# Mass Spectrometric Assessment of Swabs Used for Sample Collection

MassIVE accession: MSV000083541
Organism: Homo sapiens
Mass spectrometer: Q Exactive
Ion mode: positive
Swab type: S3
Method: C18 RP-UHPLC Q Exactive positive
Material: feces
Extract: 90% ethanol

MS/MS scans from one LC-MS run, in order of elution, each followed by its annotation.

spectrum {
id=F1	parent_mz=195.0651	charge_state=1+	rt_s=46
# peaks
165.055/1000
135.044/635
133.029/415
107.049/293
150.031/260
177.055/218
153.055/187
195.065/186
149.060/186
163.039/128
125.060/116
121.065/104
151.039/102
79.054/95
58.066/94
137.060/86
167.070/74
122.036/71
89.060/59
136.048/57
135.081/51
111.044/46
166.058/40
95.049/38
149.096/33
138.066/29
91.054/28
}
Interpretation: The ion is C10H11O4+. Estimated probability 1.00.
Peak formulas, by exact mass: 195.065: precursor | 177.055: C10H9O3+ loss of H2O | 167.070: C9H11O3+ loss of CO | 165.055: C9H9O3+ loss of CH2O | 163.039: C9H7O3+ loss of CH4O | 153.055: C8H9O3+ loss of C2H2O | 151.039: C8H7O3+ loss of C2H4O | 150.031: C8H6O3+• | 149.060: C9H9O2+ loss of CH2O2 | 137.060: C8H9O2+ loss of C2H2O2 | 135.044: C8H7O2+ loss of C2H4O2 | 133.029: C8H5O2+ loss of C2H6O2 | 125.060: C7H9O2+ loss of C3H2O2 | 121.065: C8H9O+ loss of C2H2O3 | 111.044: C6H7O2+ loss of C4H4O2 | 107.049: C7H7O+ loss of C3H4O3 | 79.054: C6H7+ loss of C4H4O4

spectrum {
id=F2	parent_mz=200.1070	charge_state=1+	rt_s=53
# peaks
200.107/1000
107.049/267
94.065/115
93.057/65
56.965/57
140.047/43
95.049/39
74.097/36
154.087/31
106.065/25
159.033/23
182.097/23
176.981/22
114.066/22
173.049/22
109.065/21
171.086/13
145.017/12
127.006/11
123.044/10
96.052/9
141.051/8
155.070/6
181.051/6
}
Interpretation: Likely formula C13H13NO ([M+H]+, ion C13H14NO+). Estimated probability 0.98.
Peak formulas, by exact mass: 200.107: precursor | 182.097: C13H12N+ loss of H2O | 109.065: C7H9O+ loss of C6H5N | 107.049: C7H7O+ loss of C6H7N | 106.065: C7H8N+ loss of C6H6O | 95.049: C6H7O+ loss of C7H7N | 94.065: C6H8N+ loss of C7H6O | 93.057: C6H7N+•

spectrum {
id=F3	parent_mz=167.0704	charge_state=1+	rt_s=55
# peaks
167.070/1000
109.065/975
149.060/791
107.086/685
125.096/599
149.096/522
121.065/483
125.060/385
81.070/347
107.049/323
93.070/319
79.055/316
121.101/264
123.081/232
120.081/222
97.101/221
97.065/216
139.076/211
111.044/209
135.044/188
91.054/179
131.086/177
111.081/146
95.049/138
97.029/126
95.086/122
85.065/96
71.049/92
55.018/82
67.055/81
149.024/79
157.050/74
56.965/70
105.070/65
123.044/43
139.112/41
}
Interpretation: Level 4: C9H11O3+.
Peak formulas, by exact mass: 167.070: precursor | 149.060: C9H9O2+ loss of H2O | 139.076: C8H11O2+ loss of CO | 135.044: C8H7O2+ loss of CH4O | 125.060: C7H9O2+ loss of C2H2O | 123.081: C8H11O+ loss of CO2 | 123.044: C7H7O2+ loss of C2H4O | 121.065: C8H9O+ loss of CH2O2 | 111.081: C7H11O+ loss of C2O2 | 111.044: C6H7O2+ loss of C3H4O | 109.065: C7H9O+ loss of C2H2O2 | 107.049: C7H7O+ loss of C2H4O2 | 105.070: C8H9+ loss of CH2O3 | 97.065: C6H9O+ loss of C3H2O2 | 97.029: C5H5O2+ loss of C4H6O | 95.086: C7H11+ loss of C2O3 | 95.049: C6H7O+ loss of C3H4O2 | 93.070: C7H9+ loss of C2H2O3 | 91.054: C7H7+ loss of C2H4O3 | 85.065: C5H9O+ loss of C4H2O2 | 81.070: C6H9+ loss of C3H2O3 | 79.055: C6H7+ loss of C3H4O3 | 71.049: C4H7O+ loss of C5H4O2 | 67.055: C5H7+ loss of C4H4O3 | 55.018: C3H3O+ loss of C6H8O2

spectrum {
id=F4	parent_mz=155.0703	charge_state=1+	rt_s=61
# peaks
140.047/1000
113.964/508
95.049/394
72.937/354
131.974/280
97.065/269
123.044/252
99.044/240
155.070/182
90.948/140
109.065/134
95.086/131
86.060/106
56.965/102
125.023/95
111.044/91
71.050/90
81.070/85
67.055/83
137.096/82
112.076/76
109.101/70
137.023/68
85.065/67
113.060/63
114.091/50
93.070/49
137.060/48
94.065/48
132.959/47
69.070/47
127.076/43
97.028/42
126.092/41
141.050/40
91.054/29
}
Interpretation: Likely formula C8H10O3 ([M+H]+, ion C8H11O3+). Likely class: Phenols. Estimated probability 0.96.
Structure candidates for C8H10O3 [M+H]+, most likely first: Syringol, COc1cccc(OC)c1O (35%) | 2,5-Dimethoxyphenol, COc1ccc(OC)c(O)c1 (6%) | 2,4-Dimethoxyphenol, COc1ccc(O)c(OC)c1 (4%) | none of these (55%)
Peak formulas, by exact mass: 155.070: precursor | 140.047: C7H8O3+• | 137.060: C8H9O2+ loss of H2O | 127.076: C7H11O2+ loss of CO | 125.023: C6H5O3+ loss of C2H6 | 123.044: C7H7O2+ loss of CH4O | 113.060: C6H9O2+ loss of C2H2O | 111.044: C6H7O2+ loss of C2H4O | 109.065: C7H9O+ loss of CH2O2 | 99.044: C5H7O2+ loss of C3H4O | 97.065: C6H9O+ loss of C2H2O2 | 97.028: C5H5O2+ loss of C3H6O | 95.049: C6H7O+ loss of C2H4O2 | 93.070: C7H9+ loss of CH2O3 | 85.065: C5H9O+ loss of C3H2O2 | 81.070: C6H9+ loss of C2H2O3 | 71.050: C4H7O+ loss of C4H4O2 | 69.070: C5H9+ loss of C3H2O3 | 67.055: C5H7+ loss of C3H4O3

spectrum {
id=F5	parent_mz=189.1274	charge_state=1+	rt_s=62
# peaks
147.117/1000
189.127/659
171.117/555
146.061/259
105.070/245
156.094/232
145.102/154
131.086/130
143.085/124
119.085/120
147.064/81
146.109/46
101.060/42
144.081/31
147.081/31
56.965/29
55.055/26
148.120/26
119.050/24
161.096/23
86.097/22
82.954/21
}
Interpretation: The ion is C13H17O+. Estimated probability 1.00.
Peak formulas, by exact mass: 189.127: precursor | 171.117: C13H15+ loss of H2O | 156.094: C12H12+• | 147.117: C11H15+ loss of C2H2O | 145.102: C11H13+ loss of C2H4O | 143.085: C11H11+ loss of C2H6O | 131.086: C10H11+ loss of C3H6O | 119.085: C9H11+ loss of C4H6O | 105.070: C8H9+ loss of C5H8O

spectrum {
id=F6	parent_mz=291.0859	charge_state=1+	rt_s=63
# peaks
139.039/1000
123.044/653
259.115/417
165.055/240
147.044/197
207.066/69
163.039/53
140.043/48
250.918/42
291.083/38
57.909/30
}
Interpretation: Putatively epicatechin (C15H14O6, [M+H]+): Oc1cc(O)c2c(c1)OC(c1ccc(O)c(O)c1)C(O)C2 Ambiguous: 3`,4,4`,5,7-Pentahydroxyflavan (Oc1cc(O)c2c(c1)OC(c1ccc(O)c(O)c1)CC2O) fits too.
Peak formulas, by exact mass: 291.083: precursor | 207.066: C11H11O4+ loss of C4H4O2 | 165.055: C9H9O3+ loss of C6H6O3 | 163.039: C9H7O3+ loss of C6H8O3 | 147.044: C9H7O2+ loss of C6H8O4 | 139.039: C7H7O3+ loss of C8H8O3 | 123.044: C7H7O2+ loss of C8H8O4

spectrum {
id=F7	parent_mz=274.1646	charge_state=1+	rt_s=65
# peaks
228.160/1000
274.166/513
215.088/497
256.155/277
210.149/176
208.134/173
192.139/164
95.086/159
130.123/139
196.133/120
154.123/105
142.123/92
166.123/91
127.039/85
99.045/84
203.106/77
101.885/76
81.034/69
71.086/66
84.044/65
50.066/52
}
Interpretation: The ion is C13H24NO5+. Estimated probability 0.99.
Peak formulas, by exact mass: 274.166: precursor | 256.155: C13H22NO4+ loss of H2O | 228.160: C12H22NO3+ loss of CH2O2 | 210.149: C12H20NO2+ loss of CH2O2 + H2O | 208.134: C12H18NO2+ loss of CH6O3 | 203.106: C13H15O2+ loss of H9NO3 | 196.133: C11H18NO2+ loss of C2H6O3 | 192.139: C12H18NO+ loss of CH6O4 | 166.123: C10H16NO+ loss of C3H8O4 | 154.123: C9H16NO+ loss of C4H8O4 | 142.123: C8H16NO+ loss of C5H8O4 | 130.123: C7H16NO+ loss of C6H8O4 | 127.039: C6H7O3+ loss of C7H17NO2 | 99.045: C5H7O2+ loss of C8H17NO3 | 95.086: C7H11+ loss of C6H13NO5 | 84.044: C4H6NO+ loss of C9H18O4 | 81.034: C5H5O+ loss of C8H19NO4 | 71.086: C5H11+

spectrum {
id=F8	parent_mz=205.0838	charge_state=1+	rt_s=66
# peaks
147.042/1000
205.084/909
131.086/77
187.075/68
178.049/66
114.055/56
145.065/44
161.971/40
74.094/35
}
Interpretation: The ion is C10H14NaO3+. Estimated probability 0.96.
Structure candidates for C10H14O3 [M+Na]+, most likely first: 2,2,6-trimethyl-7,7a-dihydro-3aH-1,3-benzodioxol-4-one, CC1=CC(=O)C2OC(C)(C)OC2C1 (8%) | 2,2-dimethyl-4,4a,8,8a-tetrahydro-1,3-benzodioxin-5-one, CC1(C)OCC2C(=O)C=CCC2O1 (5%) | 2,2,3a-trimethyl-4,7a-dihydro-1,3-benzodioxol-5-one, CC1(C)OC2C=CC(=O)CC2(C)O1 (4%) | 2,2,7a-trimethyl-3a,4-dihydro-1,3-benzodioxol-5-one, CC1(C)OC2CC(=O)C=CC2(C)O1 (4%) | none of these (79%)
Peak formulas, by exact mass: 205.084: precursor | 147.042: C7H8NaO2+ loss of C3H6O | 145.065: C10H9O+ loss of H5NaO2 | 131.086: C10H11+ loss of H3NaO3
